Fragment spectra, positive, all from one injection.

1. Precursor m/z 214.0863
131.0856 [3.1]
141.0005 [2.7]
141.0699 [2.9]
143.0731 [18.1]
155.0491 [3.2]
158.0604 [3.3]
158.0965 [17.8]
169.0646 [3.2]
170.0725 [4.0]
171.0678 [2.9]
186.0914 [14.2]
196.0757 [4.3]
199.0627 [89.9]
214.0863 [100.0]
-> Fragments: 196.0757 C13H10NO+, 186.0914 C12H12NO+, 158.0965 C11H12N+. Composition C13H12NO2+; not identified further. Confidence 1.00. Elutes at 4.3 min.

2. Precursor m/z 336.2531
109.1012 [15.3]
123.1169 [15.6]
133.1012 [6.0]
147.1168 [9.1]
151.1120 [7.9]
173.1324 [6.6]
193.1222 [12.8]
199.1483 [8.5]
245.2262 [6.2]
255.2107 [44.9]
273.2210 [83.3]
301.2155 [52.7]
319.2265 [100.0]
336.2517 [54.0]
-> Assigned ions: 319.2265 C20H31O3+, 301.2155 C20H29O2+, 273.2210 C19H29O+, 255.2107 C19H27+, 123.1169 C9H15+, 109.1012 C8H13+. Composition C20H34NO3+; not identified further. Likely class: Prenol lipids. Confidence 1.00. Elutes at 4.4 min.

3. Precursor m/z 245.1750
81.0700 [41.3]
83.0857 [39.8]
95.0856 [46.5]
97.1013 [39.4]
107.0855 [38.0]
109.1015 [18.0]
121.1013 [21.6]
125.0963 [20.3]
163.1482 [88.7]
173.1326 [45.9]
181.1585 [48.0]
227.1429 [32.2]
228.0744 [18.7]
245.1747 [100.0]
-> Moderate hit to Brassylic acid, O=C(O)CCCCCCCCCCCC(=O)O; C13H24O4 as [M+H]+. The formula is firmer than the structure. Branching and double-bond position are not determined by this spectrum. Belongs to Lipids and lipid-like molecules > Fatty Acyls. Elutes at 4.3 min.

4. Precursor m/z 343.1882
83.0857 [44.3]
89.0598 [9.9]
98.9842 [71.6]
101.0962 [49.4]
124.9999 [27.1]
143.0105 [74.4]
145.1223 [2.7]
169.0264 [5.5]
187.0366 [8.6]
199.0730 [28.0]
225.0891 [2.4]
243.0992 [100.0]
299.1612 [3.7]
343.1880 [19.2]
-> Ion C14H32O7P+, likely [M+H]+ of C14H31O7P; structure open. Likely class: Organic phosphoric acids and derivatives. Confidence 0.99. Elutes at 4.1 min.
Ranked candidates for C14H31O7P [M+H]+: bis(2-butoxyethyl) 2-hydroxyethyl phosphate, CCCCOCCOP(=O)(OCCO)OCCOCCCC, p=0.59; CCCCOCCOCCOP(=O)(O)OCCOCCCC (in silico), p=0.05; something else, p=0.36

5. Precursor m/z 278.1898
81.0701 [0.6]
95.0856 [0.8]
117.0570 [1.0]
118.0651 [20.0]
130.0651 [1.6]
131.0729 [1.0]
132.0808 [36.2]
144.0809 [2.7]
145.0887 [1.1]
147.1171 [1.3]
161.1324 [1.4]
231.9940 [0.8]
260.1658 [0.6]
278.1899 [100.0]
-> Composition C20H24N+; not identified further. Confidence 0.99. Elutes at 4.1 min.

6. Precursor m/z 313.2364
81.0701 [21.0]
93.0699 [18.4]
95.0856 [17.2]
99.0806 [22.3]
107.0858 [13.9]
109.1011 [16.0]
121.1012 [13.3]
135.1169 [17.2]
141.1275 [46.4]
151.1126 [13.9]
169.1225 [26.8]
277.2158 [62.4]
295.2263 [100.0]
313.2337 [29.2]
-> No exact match. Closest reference: FA 18:2;O ([M+H]+ 297.2424), shifted by +15.9949 (+O). Formula C18H32O4, [M+H]+. The link is tentative. Elutes at 4.2 min.

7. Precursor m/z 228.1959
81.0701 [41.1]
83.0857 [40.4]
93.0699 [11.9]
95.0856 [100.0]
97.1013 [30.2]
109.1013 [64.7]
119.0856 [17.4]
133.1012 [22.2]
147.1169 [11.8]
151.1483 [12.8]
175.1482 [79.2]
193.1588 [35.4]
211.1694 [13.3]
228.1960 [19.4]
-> Composition C13H26NO2+; not identified further. Likely class: Fatty Acyls. Confidence 1.00. Elutes at 4.1 min.

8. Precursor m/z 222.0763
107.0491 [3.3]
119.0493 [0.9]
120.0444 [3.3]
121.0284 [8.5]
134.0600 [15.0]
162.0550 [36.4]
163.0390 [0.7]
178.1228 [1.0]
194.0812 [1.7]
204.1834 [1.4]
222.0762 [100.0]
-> Peaks explained: 194.0812 C10H12NO3+, 162.0550 C9H8NO2+, 134.0600 C8H8NO+, 121.0284 C7H5O2+, 120.0444 C7H6NO+, 107.0491 C7H7O+. Ion C11H12NO4+, likely [M+H]+ of C11H11NO4; structure open. Confidence 0.97. Elutes at 4.1 min.
Ranked candidates for C11H11NO4 [M+H]+: methyl-2-(2'-hydroxyphenyl)-2-oxazoline-, COC(=O)C1COC(c2ccccc2O)=N1, p=0.21; COC(=O)C1COC(c2ccc(O)cc2)=N1, p=0.11; something else, p=0.68

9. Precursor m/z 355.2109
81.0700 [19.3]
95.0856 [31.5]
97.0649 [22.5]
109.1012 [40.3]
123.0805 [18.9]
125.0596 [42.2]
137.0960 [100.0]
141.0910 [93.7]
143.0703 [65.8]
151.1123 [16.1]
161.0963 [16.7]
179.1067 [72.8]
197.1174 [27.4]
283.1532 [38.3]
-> Composition C19H31O6+; not identified further. Another ion of the same compound would help confirm this. Confidence 0.90. Elutes at 4.3 min.

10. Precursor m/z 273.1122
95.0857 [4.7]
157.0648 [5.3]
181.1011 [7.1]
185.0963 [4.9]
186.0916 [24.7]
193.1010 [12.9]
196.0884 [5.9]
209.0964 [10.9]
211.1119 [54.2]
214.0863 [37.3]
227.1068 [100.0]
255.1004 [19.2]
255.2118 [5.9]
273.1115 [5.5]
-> Ion C16H17O4+, likely [M+H]+ of C16H16O4; structure open. Confidence 0.92. Elutes at 4.3 min.

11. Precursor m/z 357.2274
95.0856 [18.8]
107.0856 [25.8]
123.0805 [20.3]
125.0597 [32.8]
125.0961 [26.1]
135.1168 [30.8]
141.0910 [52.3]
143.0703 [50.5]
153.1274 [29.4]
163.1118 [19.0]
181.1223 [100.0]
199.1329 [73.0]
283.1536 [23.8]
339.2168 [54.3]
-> Composition C19H33O6+; not identified further. Confidence 0.99. Elutes at 4.1 min.

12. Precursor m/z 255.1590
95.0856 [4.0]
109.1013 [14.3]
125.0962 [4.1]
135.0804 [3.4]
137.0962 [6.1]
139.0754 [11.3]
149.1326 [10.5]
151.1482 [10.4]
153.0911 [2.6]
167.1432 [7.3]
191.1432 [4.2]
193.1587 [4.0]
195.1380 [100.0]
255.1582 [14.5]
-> Fragment formulas: 195.1380 C12H19O2+, 167.1432 C11H19O+, 151.1482 C11H19+, 149.1326 C11H17+, 139.0754 C8H11O2+, 109.1013 C8H13+. Composition C14H23O4+; not identified further. Confidence 0.99. Elutes at 4.2 min.

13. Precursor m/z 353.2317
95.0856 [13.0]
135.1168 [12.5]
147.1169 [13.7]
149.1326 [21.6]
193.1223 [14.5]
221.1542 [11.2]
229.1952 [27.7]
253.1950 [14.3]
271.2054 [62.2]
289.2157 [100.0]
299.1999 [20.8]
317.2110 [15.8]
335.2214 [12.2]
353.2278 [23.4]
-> Composition C20H33O5+; not identified further. Confidence 1.00. Elutes at 4.1 min.

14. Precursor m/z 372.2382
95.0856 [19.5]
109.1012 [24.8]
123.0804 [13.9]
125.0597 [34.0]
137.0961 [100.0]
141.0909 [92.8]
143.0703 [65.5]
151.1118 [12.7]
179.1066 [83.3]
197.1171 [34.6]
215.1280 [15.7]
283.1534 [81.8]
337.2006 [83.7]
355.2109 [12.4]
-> Peaks explained: 337.2006 C19H29O5+, 141.0909 C8H13O2+, 137.0961 C9H13O+. Ion C19H34NO6+, likely [M+NH4]+ of C19H30O6; structure open. Confidence 0.99. Elutes at 4.3 min.

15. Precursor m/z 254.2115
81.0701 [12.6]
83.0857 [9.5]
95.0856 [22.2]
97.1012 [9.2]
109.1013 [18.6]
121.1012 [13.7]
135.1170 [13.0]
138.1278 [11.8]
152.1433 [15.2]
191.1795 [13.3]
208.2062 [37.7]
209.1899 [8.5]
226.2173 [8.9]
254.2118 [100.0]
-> Peaks explained: 208.2062 C14H26N+, 109.1013 C8H13+, 95.0856 C7H11+. Composition C15H28NO2+; not identified further. Confidence 0.99. Elutes at 4.4 min.

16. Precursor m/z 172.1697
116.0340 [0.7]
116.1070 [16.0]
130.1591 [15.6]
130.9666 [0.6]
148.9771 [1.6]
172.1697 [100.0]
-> Ion C10H22NO+, likely [M+H]+ of C10H21NO; structure open. Likely class: Carboxylic acids and derivatives. Confidence 0.98. Elutes at 4.1 min.
Ranked candidates for C10H21NO [M+H]+: N,N-Dibutylacetamide, CCCCN(CCCC)C(C)=O, p=0.17; something else, p=0.83

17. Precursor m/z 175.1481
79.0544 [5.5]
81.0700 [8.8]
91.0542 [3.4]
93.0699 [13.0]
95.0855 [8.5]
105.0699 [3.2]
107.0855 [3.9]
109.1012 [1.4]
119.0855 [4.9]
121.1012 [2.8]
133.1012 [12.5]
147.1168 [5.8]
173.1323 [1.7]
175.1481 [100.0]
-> Peaks explained: 133.1012 C10H13+, 95.0855 C7H11+, 93.0699 C7H9+, 81.0700 C6H9+. Composition C13H19+; not identified further. Confidence 1.00. Elutes at 4.3 min.

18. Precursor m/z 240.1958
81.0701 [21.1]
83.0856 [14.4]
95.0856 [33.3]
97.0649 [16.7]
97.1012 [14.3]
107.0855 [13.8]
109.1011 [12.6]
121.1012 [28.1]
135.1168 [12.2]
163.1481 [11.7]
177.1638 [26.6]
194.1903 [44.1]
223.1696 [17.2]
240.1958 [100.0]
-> Composition C14H26NO2+; not identified further. Confidence 1.00. Elutes at 4.1 min.

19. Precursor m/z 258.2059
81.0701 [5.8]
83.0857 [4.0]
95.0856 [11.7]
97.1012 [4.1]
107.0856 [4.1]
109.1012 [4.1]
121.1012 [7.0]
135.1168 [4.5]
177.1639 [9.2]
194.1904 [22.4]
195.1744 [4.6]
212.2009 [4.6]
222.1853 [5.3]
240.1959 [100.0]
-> Ion C14H28NO3+, likely [M+H]+ of C14H27NO3; structure open. Likely class: Fatty Acyls. Confidence 1.00. Elutes at 4.1 min.
Ranked candidates for C14H27NO3 [M+H]+: 14-amino-14-oxotetradecanoic acid, NC(=O)CCCCCCCCCCCCC(=O)O (in silico), p=0.12; 14-amino-7-oxotetradecanoic acid, NCCCCCCCC(=O)CCCCCC(=O)O, p=0.06; something else, p=0.82

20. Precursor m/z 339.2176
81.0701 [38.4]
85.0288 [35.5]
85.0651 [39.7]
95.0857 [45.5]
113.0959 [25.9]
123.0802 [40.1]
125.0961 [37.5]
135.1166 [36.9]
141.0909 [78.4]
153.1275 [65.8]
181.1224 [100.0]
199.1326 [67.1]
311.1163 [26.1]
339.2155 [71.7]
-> Composition C19H31O5+; not identified further. Confidence 0.98. Elutes at 4.1 min.

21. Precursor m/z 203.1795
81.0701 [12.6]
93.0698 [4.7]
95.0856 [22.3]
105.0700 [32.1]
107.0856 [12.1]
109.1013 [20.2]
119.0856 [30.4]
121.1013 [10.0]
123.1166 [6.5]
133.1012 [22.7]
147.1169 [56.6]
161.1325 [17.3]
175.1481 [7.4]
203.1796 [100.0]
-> Composition C15H23+; not identified further. Confidence 1.00. Elutes at 4.3 min.

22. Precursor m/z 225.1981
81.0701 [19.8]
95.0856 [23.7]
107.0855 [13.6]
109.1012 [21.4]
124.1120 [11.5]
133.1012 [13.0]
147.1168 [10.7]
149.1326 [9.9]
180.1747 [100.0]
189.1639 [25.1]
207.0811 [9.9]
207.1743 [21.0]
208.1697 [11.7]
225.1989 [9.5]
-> Fragment formulas: 180.1747 C12H22N+, 133.1012 C10H13+, 109.1012 C8H13+, 107.0855 C8H11+, 95.0856 C7H11+, 81.0701 C6H9+. Composition C13H25N2O+; not identified further. Confidence 0.99. Elutes at 4.1 min.

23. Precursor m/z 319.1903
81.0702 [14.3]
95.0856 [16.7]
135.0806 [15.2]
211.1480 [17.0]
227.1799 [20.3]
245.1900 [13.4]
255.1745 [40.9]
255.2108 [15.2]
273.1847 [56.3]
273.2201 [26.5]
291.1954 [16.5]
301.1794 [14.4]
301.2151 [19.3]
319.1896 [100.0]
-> Fragments: 273.1847 C18H25O2+, 255.1745 C18H23O+, 227.1799 C17H23+. Composition C19H27O4+; not identified further. Confidence 1.00. Elutes at 4.2 min.

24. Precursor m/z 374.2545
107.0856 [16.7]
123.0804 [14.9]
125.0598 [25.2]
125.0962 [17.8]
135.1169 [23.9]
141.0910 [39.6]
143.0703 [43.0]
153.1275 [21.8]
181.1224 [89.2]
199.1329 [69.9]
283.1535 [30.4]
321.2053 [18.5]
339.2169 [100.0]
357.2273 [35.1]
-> Assigned ions: 357.2273 C19H33O6+, 339.2169 C19H31O5+, 199.1329 C11H19O3+, 181.1224 C11H17O2+, 143.0703 C7H11O3+, 141.0910 C8H13O2+. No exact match. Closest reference: Bonactin, CCC(O)CC1CCC(C(C)C(=O)OC(C)CC2CCC(C(C)C(=O)O)O2)O1 ([M+NH4]+ 418.2799), shifted by -44.0262 (-C2H4O). Formula C19H32O6, [M+NH4]+. The link is tentative. Elutes at 4.1 min.

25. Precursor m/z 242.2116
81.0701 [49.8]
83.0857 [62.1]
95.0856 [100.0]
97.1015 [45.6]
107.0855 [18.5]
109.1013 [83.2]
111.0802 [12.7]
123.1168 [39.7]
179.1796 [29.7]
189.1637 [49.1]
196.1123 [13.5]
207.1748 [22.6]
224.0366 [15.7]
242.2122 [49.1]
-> Composition C14H28NO2+; not identified further. Confidence 1.00. Elutes at 4.2 min.

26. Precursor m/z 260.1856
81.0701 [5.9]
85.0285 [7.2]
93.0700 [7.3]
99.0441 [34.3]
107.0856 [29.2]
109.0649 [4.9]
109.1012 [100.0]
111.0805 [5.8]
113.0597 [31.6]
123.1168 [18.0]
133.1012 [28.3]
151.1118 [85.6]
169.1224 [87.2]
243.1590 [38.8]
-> Composition C13H26NO4+; not identified further. Confidence 1.00. Elutes at 4.4 min.

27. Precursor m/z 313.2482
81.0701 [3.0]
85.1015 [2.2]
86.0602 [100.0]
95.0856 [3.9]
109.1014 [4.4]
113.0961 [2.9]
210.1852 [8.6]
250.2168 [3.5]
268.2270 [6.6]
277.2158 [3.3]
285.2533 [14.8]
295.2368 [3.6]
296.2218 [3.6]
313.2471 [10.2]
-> Composition C17H33N2O3+; not identified further. Confidence 0.97. Elutes at 4.1 min.

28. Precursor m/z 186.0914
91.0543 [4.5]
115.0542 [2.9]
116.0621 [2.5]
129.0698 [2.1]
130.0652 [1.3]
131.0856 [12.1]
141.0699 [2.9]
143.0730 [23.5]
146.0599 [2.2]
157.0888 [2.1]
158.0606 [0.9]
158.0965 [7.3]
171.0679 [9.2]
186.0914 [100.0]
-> Fragments: 158.0965 C11H12N+, 146.0599 C9H8NO+, 141.0699 C11H9+, 131.0856 C10H11+, 115.0542 C9H7+, 91.0543 C7H7+. Composition C12H12NO+; not identified further. Confidence 1.00. Elutes at 4.4 min.

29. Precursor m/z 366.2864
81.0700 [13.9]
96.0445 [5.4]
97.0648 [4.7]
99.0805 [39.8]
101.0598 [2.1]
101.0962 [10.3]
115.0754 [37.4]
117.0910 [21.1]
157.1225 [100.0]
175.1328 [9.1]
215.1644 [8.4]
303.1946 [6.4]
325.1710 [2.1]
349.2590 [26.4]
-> Ion C18H40NO6+, likely [M+NH4]+ of C18H36O6; structure open. Confidence 0.95. Elutes at 4.1 min.
Ranked candidates for C18H36O6 [M+NH4]+: C=CCOCC(C)OCC(C)OCC(C)OCC(C)OCC(C)O, p=0.17; CC1COC(C)COC(C)COC(C)COC(C)COC(C)CO1, p=0.11; 1,5,9,13,17,21-hexaoxacyclotetracosane, C1COCCCOCCCOCCCOCCCOCCCOC1, p=0.07; C=CCOC(C)COC(C)COC(C)COC(C)COC(C)CO, p=0.04; something else, p=0.61

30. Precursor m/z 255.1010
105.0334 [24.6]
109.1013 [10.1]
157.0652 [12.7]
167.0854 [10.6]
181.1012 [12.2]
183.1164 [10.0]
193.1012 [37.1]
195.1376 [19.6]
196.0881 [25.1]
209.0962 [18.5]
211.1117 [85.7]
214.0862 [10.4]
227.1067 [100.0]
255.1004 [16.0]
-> Composition C16H15O3+; not identified further. Confidence 1.00. Elutes at 4.3 min.

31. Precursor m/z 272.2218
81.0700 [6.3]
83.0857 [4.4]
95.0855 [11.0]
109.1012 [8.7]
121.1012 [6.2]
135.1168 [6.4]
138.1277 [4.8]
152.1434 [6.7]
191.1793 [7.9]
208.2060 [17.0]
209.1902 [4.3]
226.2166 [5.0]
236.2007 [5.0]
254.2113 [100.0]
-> Ion C15H30NO3+, likely [M+H]+ of C15H29NO3; structure open. Confidence 0.98. Elutes at 4.4 min.
Ranked candidates for C15H29NO3 [M+H]+: 15-amino-15-oxopentadecanoic acid, NC(=O)CCCCCCCCCCCCCC(=O)O (in silico), p=0.16; something else, p=0.84

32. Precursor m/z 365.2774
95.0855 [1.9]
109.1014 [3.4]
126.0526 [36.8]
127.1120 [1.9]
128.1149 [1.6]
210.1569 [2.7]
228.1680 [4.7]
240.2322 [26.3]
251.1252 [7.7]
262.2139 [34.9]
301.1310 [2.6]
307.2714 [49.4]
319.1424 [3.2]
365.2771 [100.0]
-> [M+Na]+ of C19H38N2O3: Lauramidopropyl betaine, CCCCCCCCCCCC(=O)NCCC[N+](C)(C)CC(=O)[O-], or an isomer much like it. Likely class: Carboxylic acids and derivatives. Confidence 0.92. Elutes at 4.3 min.
Ranked candidates for C19H38N2O3 [M+Na]+: Lauramidopropyl betaine, CCCCCCCCCCCC(=O)NCCC[N+](C)(C)CC(=O)[O-], p=0.92; something else, p=0.08

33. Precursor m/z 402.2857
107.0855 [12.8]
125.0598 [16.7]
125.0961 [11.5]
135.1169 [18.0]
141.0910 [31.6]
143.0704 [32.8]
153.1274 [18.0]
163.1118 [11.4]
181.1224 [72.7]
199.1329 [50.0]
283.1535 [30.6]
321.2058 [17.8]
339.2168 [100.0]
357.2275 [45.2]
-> Peaks explained: 339.2168 C19H31O5+, 181.1224 C11H17O2+. Ion C21H40NO6+, likely [M+NH4]+ of C21H36O6; structure open. Confidence 0.97. Elutes at 4.1 min.

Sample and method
Species: Amycolatopsis
Mass spectrometer: Q-Exactive
Preparation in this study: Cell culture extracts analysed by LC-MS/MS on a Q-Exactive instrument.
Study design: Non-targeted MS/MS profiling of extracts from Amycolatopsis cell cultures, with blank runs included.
This injection: material: cell culture extract; method: Q-Exactive LC-MS/MS
Data set: Amycolatopsis Extracts
Keywords: Amycolatopsis, LC-MS/MS, extracts
Accession: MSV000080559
